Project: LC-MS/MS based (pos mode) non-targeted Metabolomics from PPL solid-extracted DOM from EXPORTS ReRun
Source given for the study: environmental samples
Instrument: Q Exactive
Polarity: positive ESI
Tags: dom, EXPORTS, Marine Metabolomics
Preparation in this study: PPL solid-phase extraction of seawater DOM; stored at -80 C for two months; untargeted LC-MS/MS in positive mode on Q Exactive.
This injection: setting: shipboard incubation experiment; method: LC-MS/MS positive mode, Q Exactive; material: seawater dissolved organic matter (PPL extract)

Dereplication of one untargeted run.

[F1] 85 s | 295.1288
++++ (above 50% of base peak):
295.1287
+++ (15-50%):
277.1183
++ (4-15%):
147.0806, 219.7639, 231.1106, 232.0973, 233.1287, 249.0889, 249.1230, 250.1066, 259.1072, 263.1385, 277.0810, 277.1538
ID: The ion is C14H19N2O5+.
Fragment ions: 295.1287 precursor | 277.1183 C14H17N2O4+ | 233.1287 C13H17N2O2+ | 232.0973 C13H14NO3+ | 147.0806 C10H11O+

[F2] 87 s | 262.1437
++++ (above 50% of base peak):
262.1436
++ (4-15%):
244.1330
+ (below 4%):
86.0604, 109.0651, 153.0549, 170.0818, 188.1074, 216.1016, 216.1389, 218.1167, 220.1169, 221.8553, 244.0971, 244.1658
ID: The ion is C15H20NO3+.
Fragment ions: 262.1436 precursor | 244.1330 C15H18NO2+ | 216.1389 C14H18NO+ | 216.1016 C13H14NO2+ | 188.1074 C12H14NO+ | 170.0818 C8H12NO3+ | 153.0549 C8H9O3+ | 109.0651 C7H9O+ | 86.0604 C4H8NO+

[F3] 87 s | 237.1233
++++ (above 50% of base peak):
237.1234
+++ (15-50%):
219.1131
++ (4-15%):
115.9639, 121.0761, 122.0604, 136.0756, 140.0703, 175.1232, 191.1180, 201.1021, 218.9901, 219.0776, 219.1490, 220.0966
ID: The ion is C12H17N2O3+.
Fragment ions: 237.1234 precursor | 220.0966 C12H14NO3+ | 219.1131 C12H15N2O2+ | 201.1021 C12H13N2O+ | 191.1180 C11H15N2O+ | 175.1232 C11H15N2+ | 140.0703 C7H10NO2+ | 136.0756 C8H10NO+ | 122.0604 C7H8NO+ | 121.0761 C7H9N2+

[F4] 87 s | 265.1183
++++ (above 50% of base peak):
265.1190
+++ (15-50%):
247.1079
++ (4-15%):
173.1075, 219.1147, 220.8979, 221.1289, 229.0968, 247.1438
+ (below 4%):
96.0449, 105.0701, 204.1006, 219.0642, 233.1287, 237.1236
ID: The ion is C13H17N2O4+.
Fragment ions: 265.1190 precursor | 247.1079 C13H15N2O3+ | 237.1236 C12H17N2O3+ | 229.0968 C13H13N2O2+ | 221.1289 C12H17N2O2+ | 173.1075 C11H13N2+ | 105.0701 C8H9+ | 96.0449 C5H6NO+

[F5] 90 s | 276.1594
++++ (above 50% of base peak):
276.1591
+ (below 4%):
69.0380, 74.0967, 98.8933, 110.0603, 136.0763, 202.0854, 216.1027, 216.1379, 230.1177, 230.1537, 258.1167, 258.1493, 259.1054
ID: The ion is C16H22NO3+.
Ranked candidates for C16H21NO3 [M+H]+: Annotine, CC12CC34C5CCCN3CC=CC4(O)C1CC5OC2=O: 17% | not listed: 83%
Fragment ions: 276.1591 precursor | 258.1493 C16H20NO2+ | 230.1537 C15H20NO+ | 230.1177 C14H16NO2+ | 216.1379 C14H18NO+ | 216.1027 C13H14NO2+ | 136.0763 C8H10NO+ | 110.0603 C6H8NO+ | 74.0967 C4H12N+

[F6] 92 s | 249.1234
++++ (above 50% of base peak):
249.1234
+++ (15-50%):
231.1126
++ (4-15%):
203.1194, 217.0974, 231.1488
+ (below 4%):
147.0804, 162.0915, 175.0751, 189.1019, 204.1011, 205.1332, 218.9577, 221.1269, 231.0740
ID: The ion is C13H17N2O3+.
Fragment ions: 249.1234 precursor | 231.1126 C13H15N2O2+ | 217.0974 C12H13N2O2+ | 205.1332 C12H17N2O+ | 203.1194 C12H15N2O+ | 189.1019 C11H13N2O+ | 175.0751 C11H11O2+ | 162.0915 C10H12NO+ | 147.0804 C10H11O+

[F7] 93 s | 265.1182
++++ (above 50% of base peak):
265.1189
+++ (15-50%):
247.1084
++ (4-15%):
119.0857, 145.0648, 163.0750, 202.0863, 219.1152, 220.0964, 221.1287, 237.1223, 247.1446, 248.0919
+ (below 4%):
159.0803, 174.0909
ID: The ion is C13H17N2O4+.
Fragment ions: 265.1189 precursor | 248.0919 C13H14NO4+ | 247.1084 C13H15N2O3+ | 221.1287 C12H17N2O2+ | 220.0964 C12H14NO3+ | 202.0863 C12H12NO2+ | 174.0909 C11H12NO+ | 163.0750 C10H11O2+ | 159.0803 C11H11O+ | 145.0648 C10H9O+ | 119.0857 C9H11+

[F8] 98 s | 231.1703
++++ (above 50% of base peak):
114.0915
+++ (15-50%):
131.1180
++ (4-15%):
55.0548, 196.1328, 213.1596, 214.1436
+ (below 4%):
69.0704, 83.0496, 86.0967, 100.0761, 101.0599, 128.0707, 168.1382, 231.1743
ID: The ion is C11H23N2O3+.
Fragment ions: 214.1436 C11H20NO3+ | 213.1596 C11H21N2O2+ | 196.1328 C11H18NO2+ | 131.1180 C6H15N2O+ | 114.0915 C6H12NO+ | 55.0548 C4H7+

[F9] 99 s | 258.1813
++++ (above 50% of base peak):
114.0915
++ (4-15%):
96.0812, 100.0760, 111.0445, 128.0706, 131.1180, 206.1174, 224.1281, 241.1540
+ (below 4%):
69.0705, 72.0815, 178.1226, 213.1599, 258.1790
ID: Ion C12H24N3O3+, likely [M+H]+ of C12H23N3O3; structure open. Class: Fatty Acyls.
Ranked candidates for C12H23N3O3 [M+H]+: NC(=O)CCCCCNC(=O)CCCCC(N)=O (in silico): 18% | not listed: 82%
Fragment ions: 258.1790 precursor | 131.1180 C6H15N2O+ | 128.0706 C6H10NO2+ | 114.0915 C6H12NO+ | 111.0445 C6H7O2+ | 100.0760 C5H10NO+ | 96.0812 C6H10N+

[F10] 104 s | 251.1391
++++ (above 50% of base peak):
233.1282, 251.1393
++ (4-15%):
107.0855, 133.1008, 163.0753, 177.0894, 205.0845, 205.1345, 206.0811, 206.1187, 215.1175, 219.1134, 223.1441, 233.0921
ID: The ion is C13H19N2O3+.
Fragment ions: 251.1393 precursor | 233.1282 C13H17N2O2+ | 223.1441 C12H19N2O2+ | 219.1134 C12H15N2O2+ | 215.1175 C13H15N2O+ | 206.1187 C12H16NO2+ | 206.0811 C11H12NO3+ | 205.1345 C12H17N2O+ | 163.0753 C10H11O2+ | 133.1008 C10H13+ | 107.0855 C8H11+

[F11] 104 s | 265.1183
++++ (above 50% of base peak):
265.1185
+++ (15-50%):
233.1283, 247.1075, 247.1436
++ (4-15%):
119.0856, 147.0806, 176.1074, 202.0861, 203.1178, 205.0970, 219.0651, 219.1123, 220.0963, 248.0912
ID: The ion is C13H17N2O4+.
Fragment ions: 265.1185 precursor | 247.1075 C13H15N2O3+ | 219.0651 C12H11O4+ | 205.0970 C11H13N2O2+ | 203.1178 C12H15N2O+ | 202.0861 C12H12NO2+ | 176.1074 C11H14NO+ | 147.0806 C10H11O+ | 119.0856 C9H11+

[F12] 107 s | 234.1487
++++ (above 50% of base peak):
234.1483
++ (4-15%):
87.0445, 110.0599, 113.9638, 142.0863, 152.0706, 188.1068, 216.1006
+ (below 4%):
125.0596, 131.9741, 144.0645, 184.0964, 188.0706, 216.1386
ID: The ion is C14H20NO2+.
Fragment ions: 234.1483 precursor | 216.1386 C14H18NO+ | 188.1068 C12H14NO+ | 152.0706 C8H10NO2+ | 142.0863 C7H12NO2+ | 125.0596 C7H9O2+ | 110.0599 C6H8NO+ | 87.0445 C4H7O2+

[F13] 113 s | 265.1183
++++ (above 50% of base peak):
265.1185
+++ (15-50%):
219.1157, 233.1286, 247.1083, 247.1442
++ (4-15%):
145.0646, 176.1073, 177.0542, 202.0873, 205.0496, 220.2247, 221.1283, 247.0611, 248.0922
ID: The ion is C13H17N2O4+.
Fragment ions: 265.1185 precursor | 248.0922 C13H14NO4+ | 247.1083 C13H15N2O3+ | 221.1283 C12H17N2O2+ | 205.0496 C11H9O4+ | 202.0873 C12H12NO2+ | 177.0542 C10H9O3+ | 176.1073 C11H14NO+ | 145.0646 C10H9O+

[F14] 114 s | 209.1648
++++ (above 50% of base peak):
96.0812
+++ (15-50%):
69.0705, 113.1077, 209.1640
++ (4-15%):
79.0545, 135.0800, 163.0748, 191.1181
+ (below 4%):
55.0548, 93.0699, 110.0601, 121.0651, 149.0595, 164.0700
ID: The ion is C12H21N2O+.
Fragment ions: 209.1640 precursor | 135.0800 C9H11O+ | 113.1077 C6H13N2+ | 96.0812 C6H10N+ | 79.0545 C6H7+ | 69.0705 C5H9+

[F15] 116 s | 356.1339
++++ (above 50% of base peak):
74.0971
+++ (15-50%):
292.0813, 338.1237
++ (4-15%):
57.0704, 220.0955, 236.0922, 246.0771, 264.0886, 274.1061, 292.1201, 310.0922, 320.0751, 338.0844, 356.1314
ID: The ion is C16H22NO8+.
Fragment ions: 356.1314 precursor | 338.1237 C16H20NO7+ | 310.0922 C14H16NO7+ | 246.0771 C13H12NO4+ | 236.0922 C12H14NO4+ | 74.0971 C4H12N+ | 57.0704 C4H9+

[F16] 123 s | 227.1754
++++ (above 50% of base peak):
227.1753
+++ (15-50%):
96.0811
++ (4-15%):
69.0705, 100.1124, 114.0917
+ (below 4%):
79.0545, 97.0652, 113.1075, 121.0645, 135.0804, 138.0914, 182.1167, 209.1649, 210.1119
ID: The ion is C12H23N2O2+.
Fragment ions: 227.1753 precursor | 209.1649 C12H21N2O+ | 138.0914 C8H12NO+ | 135.0804 C9H11O+ | 121.0645 C8H9O+ | 114.0917 C6H12NO+ | 113.1075 C6H13N2+ | 100.1124 C6H14N+ | 97.0652 C6H9O+ | 96.0811 C6H10N+ | 79.0545 C6H7+ | 69.0705 C5H9+

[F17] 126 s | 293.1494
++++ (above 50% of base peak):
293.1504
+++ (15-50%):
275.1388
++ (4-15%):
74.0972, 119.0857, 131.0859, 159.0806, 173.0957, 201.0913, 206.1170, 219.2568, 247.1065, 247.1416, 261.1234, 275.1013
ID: The ion is C15H21N2O4+.
Ranked candidates for C15H20N2O4 [M+H]+: Epiderstatin, CC1CC(C)C(O)=NC1=CC(=O)CC1CC(=O)N=C(O)C1: 28% | not listed: 72%
Fragment ions: 293.1504 precursor | 275.1388 C15H19N2O3+ | 261.1234 C14H17N2O3+ | 201.0913 C13H13O2+ | 173.0957 C12H13O+ | 159.0806 C11H11O+ | 131.0859 C10H11+ | 119.0857 C9H11+ | 74.0972 C4H12N+

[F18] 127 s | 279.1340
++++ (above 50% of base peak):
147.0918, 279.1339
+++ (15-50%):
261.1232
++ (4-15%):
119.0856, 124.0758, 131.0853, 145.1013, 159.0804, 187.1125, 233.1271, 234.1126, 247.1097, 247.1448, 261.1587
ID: The ion is C14H19N2O4+.
Fragment ions: 279.1339 precursor | 261.1232 C14H17N2O3+ | 234.1126 C13H16NO3+ | 187.1125 C13H15O+ | 159.0804 C11H11O+ | 147.0918 C9H11N2+ | 145.1013 C11H13+ | 131.0853 C10H11+ | 124.0758 C7H10NO+ | 119.0856 C9H11+

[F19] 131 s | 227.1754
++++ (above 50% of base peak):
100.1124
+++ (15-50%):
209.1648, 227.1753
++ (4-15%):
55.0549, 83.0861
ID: The ion is C12H23N2O2+.
Fragment ions: 227.1753 precursor | 209.1648 C12H21N2O+ | 100.1124 C6H14N+ | 83.0861 C6H11+ | 55.0549 C4H7+

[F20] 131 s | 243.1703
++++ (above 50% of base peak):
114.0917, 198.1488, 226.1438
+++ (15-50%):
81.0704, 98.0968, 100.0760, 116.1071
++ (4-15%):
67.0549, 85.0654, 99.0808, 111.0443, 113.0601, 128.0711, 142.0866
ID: The ion is C12H23N2O3+.
Ranked candidates for C12H22N2O3 [M+H]+: NC(=O)CCCCC(=O)NCCCCCC=O (in silico): 11% | not listed: 89%
Fragment ions: 226.1438 C12H20NO3+ | 198.1488 C11H20NO2+ | 142.0866 C7H12NO2+ | 128.0711 C6H10NO2+ | 116.1071 C6H14NO+ | 114.0917 C6H12NO+ | 113.0601 C6H9O2+ | 111.0443 C6H7O2+ | 100.0760 C5H10NO+ | 99.0808 C6H11O+ | 98.0968 C6H12N+ | 85.0654 C5H9O+ | 81.0704 C6H9+ | 67.0549 C5H7+

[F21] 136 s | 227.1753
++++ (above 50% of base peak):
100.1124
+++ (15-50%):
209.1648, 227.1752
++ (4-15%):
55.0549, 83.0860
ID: The ion is C12H23N2O2+.
Fragment ions: 227.1752 precursor | 209.1648 C12H21N2O+ | 100.1124 C6H14N+ | 83.0860 C6H11+ | 55.0549 C4H7+

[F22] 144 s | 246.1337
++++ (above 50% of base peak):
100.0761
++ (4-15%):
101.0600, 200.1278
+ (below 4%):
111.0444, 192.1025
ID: Ion C11H20NO5+, likely [M+H]+ of C11H19NO5; structure open.
Ranked candidates for C11H19NO5 [M+H]+: O=C(O)CCCCNC(=O)CCCCC(=O)O (in silico): 15% | 6-[(3-hydroxyoxolan-3-yl)methylamino]-6-oxohexanoic acid, O=C(O)CCCCC(=O)NCC1(O)CCOC1: 3% | not listed: 82%
Fragment ions: 200.1278 C10H18NO3+ | 101.0600 C5H9O2+ | 100.0761 C5H10NO+

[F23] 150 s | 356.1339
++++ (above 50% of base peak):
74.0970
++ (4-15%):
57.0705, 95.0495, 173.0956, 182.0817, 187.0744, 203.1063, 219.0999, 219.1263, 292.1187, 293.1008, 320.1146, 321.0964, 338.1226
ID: The ion is C16H22NO8+.
Fragment ions: 320.1146 C16H18NO6+ | 292.1187 C15H18NO5+ | 203.1063 C13H15O2+ | 182.0817 C9H12NO3+ | 173.0956 C12H13O+ | 95.0495 C6H7O+ | 74.0970 C4H12N+ | 57.0705 C4H9+

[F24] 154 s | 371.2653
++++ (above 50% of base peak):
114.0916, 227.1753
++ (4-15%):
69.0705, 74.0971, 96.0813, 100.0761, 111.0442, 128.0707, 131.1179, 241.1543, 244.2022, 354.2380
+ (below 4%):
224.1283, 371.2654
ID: Ion C18H35N4O4+, likely [M+H]+ of C18H34N4O4; structure open.
Ranked candidates for C18H34N4O4 [M+H]+: NC(=O)CCCCCNC(=O)CCCCC(=O)NCCCCCC(N)=O (in silico): 7% | NC(=O)CCCCCNC(=O)CCCCCNC(=O)CCCCC(N)=O (in silico): 4% | not listed: 89%
Fragment ions: 371.2654 precursor | 244.2022 C12H26N3O2+ | 227.1753 C12H23N2O2+ | 131.1179 C6H15N2O+ | 128.0707 C6H10NO2+ | 114.0916 C6H12NO+ | 111.0442 C6H7O2+ | 100.0761 C5H10NO+ | 96.0813 C6H10N+ | 74.0971 C4H12N+ | 69.0705 C5H9+

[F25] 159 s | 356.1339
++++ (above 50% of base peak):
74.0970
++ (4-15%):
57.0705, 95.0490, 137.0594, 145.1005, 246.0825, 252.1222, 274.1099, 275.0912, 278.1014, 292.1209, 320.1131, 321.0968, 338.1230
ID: The ion is C16H22NO8+.
Fragment ions: 321.0968 C16H17O7+ | 320.1131 C16H18NO6+ | 275.0912 C15H15O5+ | 137.0594 C8H9O2+ | 95.0490 C6H7O+ | 74.0970 C4H12N+ | 57.0705 C4H9+

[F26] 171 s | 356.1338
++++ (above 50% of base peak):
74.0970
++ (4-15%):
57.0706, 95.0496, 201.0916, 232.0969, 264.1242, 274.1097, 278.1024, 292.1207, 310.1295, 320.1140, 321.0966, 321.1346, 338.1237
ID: The ion is C16H22NO8+.
Fragment ions: 338.1237 C16H20NO7+ | 320.1140 C16H18NO6+ | 310.1295 C15H20NO6+ | 278.1024 C14H16NO5+ | 264.1242 C14H18NO4+ | 232.0969 C13H14NO3+ | 201.0916 C13H13O2+ | 95.0496 C6H7O+ | 74.0970 C4H12N+ | 57.0706 C4H9+

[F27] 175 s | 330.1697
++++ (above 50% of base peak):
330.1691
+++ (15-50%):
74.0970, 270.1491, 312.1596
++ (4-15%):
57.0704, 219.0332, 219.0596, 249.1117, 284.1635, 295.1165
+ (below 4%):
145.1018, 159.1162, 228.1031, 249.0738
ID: The ion is C19H24NO4+.
Ranked candidates for C19H23NO4 [M+H]+: Naloxol, C=CCN1CCC23c4c5ccc(O)c4OC2C(O)CCC3(O)C1C5: 10% | COc1ccc(-c2ccc(CCC(=O)O)n2CC2CCCO2)cc1: 7% | not listed: 83%
Fragment ions: 330.1691 precursor | 312.1596 C19H22NO3+ | 270.1491 C17H20NO2+ | 228.1031 C14H14NO2+ | 145.1018 C11H13+ | 74.0970 C4H12N+ | 57.0704 C4H9+

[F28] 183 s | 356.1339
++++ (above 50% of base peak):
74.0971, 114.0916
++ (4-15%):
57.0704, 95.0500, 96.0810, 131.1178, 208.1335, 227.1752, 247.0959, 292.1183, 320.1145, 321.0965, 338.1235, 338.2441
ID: Best ion formula, uncertain: C16H22NO8+.
Fragment ions: 338.1235 C16H20NO7+ | 320.1145 C16H18NO6+ | 292.1183 C15H18NO5+ | 208.1335 C12H18NO2+ | 114.0916 C6H12NO+ | 96.0810 C6H10N+ | 95.0500 C6H7O+ | 74.0971 C4H12N+ | 57.0704 C4H9+

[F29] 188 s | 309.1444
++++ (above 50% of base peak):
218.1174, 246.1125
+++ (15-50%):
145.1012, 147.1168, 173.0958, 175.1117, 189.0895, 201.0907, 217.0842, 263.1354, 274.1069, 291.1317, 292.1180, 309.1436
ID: The ion is C15H21N2O5+.
Fragment ions: 309.1436 precursor | 292.1180 C15H18NO5+ | 246.1125 C14H16NO3+ | 218.1174 C13H16NO2+ | 201.0907 C13H13O2+ | 175.1117 C12H15O+ | 173.0958 C12H13O+ | 147.1168 C11H15+ | 145.1012 C11H13+

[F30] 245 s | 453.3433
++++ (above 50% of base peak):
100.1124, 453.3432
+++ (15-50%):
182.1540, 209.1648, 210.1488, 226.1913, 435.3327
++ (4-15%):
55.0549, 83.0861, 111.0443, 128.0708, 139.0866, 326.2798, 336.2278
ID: The ion is C24H45N4O4+. Class: Lactams.
Fragment ions: 453.3432 precursor | 226.1913 C12H24N3O+ | 210.1488 C12H20NO2+ | 209.1648 C12H21N2O+ | 182.1540 C11H20NO+ | 139.0866 C7H11N2O+ | 128.0708 C6H10NO2+ | 111.0443 C6H7O2+ | 100.1124 C6H14N+ | 83.0861 C6H11+ | 55.0549 C4H7+

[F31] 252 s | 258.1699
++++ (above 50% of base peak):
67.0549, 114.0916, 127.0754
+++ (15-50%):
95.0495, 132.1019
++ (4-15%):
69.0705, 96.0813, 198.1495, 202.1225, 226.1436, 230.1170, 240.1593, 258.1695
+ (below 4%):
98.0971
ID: Ion C13H24NO4+, likely [M+H]+ of C13H23NO4; structure open.
Fragment ions: 258.1695 precursor | 240.1593 C13H22NO3+ | 226.1436 C12H20NO3+ | 198.1495 C11H20NO2+ | 132.1019 C6H14NO2+ | 127.0754 C7H11O2+ | 114.0916 C6H12NO+ | 96.0813 C6H10N+ | 95.0495 C6H7O+ | 69.0705 C5H9+ | 67.0549 C5H7+

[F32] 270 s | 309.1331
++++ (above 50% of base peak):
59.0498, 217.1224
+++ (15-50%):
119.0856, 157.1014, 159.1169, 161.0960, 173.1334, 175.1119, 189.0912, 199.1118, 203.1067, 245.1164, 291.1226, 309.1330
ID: Ion C16H21O6+, likely [M+H]+ of C16H20O6; structure open.
Fragment ions: 309.1330 precursor | 291.1226 C16H19O5+ | 217.1224 C14H17O2+ | 203.1067 C13H15O2+ | 199.1118 C14H15O+ | 189.0912 C12H13O2+ | 175.1119 C12H15O+ | 173.1334 C13H17+ | 161.0960 C11H13O+ | 159.1169 C12H15+ | 157.1014 C12H13+ | 119.0856 C9H11+ | 59.0498 C3H7O+

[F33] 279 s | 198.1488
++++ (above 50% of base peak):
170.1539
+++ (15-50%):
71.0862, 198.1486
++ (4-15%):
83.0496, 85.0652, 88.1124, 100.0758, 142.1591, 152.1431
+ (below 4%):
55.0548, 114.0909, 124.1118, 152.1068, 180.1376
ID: The ion is C11H20NO2+.
Fragment ions: 198.1486 precursor | 170.1539 C10H20NO+ | 152.1431 C10H18N+ | 142.1591 C9H20N+ | 100.0758 C5H10NO+ | 88.1124 C5H14N+ | 85.0652 C5H9O+ | 83.0496 C5H7O+ | 71.0862 C5H11+
